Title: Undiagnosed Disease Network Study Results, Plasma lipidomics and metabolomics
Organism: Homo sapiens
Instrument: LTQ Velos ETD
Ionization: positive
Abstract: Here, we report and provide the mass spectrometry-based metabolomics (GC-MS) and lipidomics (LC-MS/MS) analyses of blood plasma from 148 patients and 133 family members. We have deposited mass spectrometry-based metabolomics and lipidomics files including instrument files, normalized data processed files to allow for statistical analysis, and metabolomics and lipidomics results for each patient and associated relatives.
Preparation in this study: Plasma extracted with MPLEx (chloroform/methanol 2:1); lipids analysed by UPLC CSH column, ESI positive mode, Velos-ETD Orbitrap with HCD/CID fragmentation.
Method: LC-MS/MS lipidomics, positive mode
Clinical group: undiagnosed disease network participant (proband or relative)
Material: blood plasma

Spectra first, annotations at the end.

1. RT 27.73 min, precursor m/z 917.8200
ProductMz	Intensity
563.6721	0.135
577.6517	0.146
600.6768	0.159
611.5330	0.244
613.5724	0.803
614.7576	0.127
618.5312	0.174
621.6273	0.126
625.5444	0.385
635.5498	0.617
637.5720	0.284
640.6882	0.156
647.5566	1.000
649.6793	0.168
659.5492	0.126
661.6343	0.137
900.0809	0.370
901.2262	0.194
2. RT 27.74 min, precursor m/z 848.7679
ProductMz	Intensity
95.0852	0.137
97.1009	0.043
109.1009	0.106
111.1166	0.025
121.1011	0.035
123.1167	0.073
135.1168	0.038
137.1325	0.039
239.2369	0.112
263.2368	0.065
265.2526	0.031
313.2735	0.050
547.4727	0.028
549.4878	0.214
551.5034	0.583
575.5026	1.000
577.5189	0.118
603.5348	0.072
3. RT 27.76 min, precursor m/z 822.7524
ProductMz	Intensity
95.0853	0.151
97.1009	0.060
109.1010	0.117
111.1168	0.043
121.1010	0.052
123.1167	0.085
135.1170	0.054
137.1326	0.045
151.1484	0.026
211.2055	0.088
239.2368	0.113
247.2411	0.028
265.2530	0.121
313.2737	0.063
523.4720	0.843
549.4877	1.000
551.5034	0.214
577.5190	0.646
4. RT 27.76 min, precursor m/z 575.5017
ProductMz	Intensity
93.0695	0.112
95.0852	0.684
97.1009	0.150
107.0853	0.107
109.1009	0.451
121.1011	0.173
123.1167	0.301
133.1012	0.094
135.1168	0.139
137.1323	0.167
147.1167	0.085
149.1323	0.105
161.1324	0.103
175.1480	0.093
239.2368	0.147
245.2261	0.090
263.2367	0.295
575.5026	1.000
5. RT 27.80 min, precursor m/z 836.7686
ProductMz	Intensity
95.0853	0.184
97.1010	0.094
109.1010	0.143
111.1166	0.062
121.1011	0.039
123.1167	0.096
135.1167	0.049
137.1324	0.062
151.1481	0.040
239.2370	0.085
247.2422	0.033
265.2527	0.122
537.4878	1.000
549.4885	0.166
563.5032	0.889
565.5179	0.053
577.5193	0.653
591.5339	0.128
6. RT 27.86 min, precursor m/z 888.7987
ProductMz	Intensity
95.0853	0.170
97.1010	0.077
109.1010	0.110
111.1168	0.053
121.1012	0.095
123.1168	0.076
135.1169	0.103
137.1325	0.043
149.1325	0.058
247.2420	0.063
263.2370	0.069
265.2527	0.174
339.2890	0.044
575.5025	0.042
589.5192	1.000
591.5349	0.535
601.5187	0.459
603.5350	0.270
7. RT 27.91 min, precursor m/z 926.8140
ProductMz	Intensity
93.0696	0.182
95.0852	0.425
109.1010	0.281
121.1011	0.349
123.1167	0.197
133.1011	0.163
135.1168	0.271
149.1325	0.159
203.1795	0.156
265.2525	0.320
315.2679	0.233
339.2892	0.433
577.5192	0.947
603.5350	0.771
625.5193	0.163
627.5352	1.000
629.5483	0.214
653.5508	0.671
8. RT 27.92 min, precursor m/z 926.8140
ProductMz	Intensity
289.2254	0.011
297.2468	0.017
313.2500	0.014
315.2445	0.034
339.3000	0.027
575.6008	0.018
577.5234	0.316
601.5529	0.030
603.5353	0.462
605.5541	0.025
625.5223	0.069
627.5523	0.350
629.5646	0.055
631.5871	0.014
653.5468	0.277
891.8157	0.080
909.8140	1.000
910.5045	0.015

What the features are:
1 (917.8200): No annotation.
2 (848.7679): [M+NH4]+ of TG 50:2, C53H98O6 (rule-based lipid annotation). Sum composition; the individual chains are not resolved.
Annotated peaks: 95.0852 = C7H11+; 97.1009 = C7H13+; 109.1009 = C8H13+; 123.1167 = C9H15+; 239.2369 = C16H31O+; 263.2368 = C18H31O+; 313.2735 = C19H37O3+; 549.4878 = C35H65O4+; 551.5034 = C35H67O4+; 575.5026 = C37H67O4+; 577.5189 = C37H69O4+; 603.5348 = C39H71O4+
3 (822.7524): triacylglycerol; TG 48:1; C51H96O6; [M+NH4]+. Only the total of carbons and double bonds is known.
Annotated peaks: 95.0853 = C7H11+; 97.1009 = C7H13+; 109.1010 = C8H13+; 111.1168 = C8H15+; 121.1010 = C9H13+; 123.1167 = C9H15+; 135.1170 = C10H15+; 137.1326 = C10H17+; 211.2055 = C14H27O+; 239.2368 = C16H31O+; 265.2530 = C18H33O+; 313.2737 = C19H37O3+; 523.4720 = C33H63O4+; 549.4877 = C35H65O4+; 551.5034 = C35H67O4+; 577.5190 = C37H69O4+
4 (575.5017): Ion formula C37H67O4+; adduct and structure open. Estimated probability 0.99.
Annotated peaks: 93.0695 = C7H9+; 95.0852 = C7H11+; 97.1009 = C7H13+; 107.0853 = C8H11+; 109.1009 = C8H13+; 121.1011 = C9H13+; 123.1167 = C9H15+; 133.1012 = C10H13+; 135.1168 = C10H15+; 137.1323 = C10H17+; 147.1167 = C11H15+; 149.1323 = C11H17+; 161.1324 = C12H17+; 175.1480 = C13H19+; 239.2368 = C16H31O+; 245.2261 = C18H29+; 263.2367 = C18H31O+; 575.5026 = C37H67O4+ (precursor)
5 (836.7686): Lipid: TG 49:1 (C52H98O6, [M+NH4]+). Sum composition; the individual chains are not resolved.
Annotated peaks: 95.0853 = C7H11+; 97.1010 = C7H13+; 109.1010 = C8H13+; 111.1166 = C8H15+; 123.1167 = C9H15+; 135.1167 = C10H15+; 137.1324 = C10H17+; 239.2370 = C16H31O+; 265.2527 = C18H33O+; 537.4878 = C34H65O4+; 549.4885 = C35H65O4+; 563.5032 = C36H67O4+; 565.5179 = C36H69O4+; 577.5193 = C37H69O4+; 591.5339 = C38H71O4+
6 (888.7987): [M+NH4]+ of TG 53:3, C56H102O6 (rule-based lipid annotation).
Annotated peaks: 95.0853 = C7H11+; 97.1010 = C7H13+; 109.1010 = C8H13+; 111.1168 = C8H15+; 121.1012 = C9H13+; 123.1168 = C9H15+; 135.1169 = C10H15+; 137.1325 = C10H17+; 149.1325 = C11H17+; 247.2420 = C18H31+; 263.2370 = C18H31O+; 265.2527 = C18H33O+; 339.2890 = C21H39O3+; 575.5025 = C37H67O4+; 589.5192 = C38H69O4+; 591.5349 = C38H71O4+; 601.5187 = C39H69O4+; 603.5350 = C39H71O4+
7 (926.8140): Lipid: TG 56:5 (C59H104O6, [M+NH4]+). Only the total of carbons and double bonds is known.
Annotated peaks: 93.0696 = C7H9+; 95.0852 = C7H11+; 109.1010 = C8H13+; 121.1011 = C9H13+; 123.1167 = C9H15+; 133.1011 = C10H13+; 135.1168 = C10H15+; 149.1325 = C11H17+; 203.1795 = C15H23+; 265.2525 = C18H33O+; 315.2679 = C22H35O+; 339.2892 = C21H39O3+; 577.5192 = C37H69O4+; 603.5350 = C39H71O4+; 625.5193 = C41H69O4+; 627.5352 = C41H71O4+; 629.5483 = C41H73O4+; 653.5508 = C43H73O4+
8 (926.8140): Ion formula C59H108NO6+; adduct and structure open.
Annotated peaks: 577.5234 = C40H67NO+•; 603.5353 = C39H71O4+; 909.8140 = C59H107NO5+•
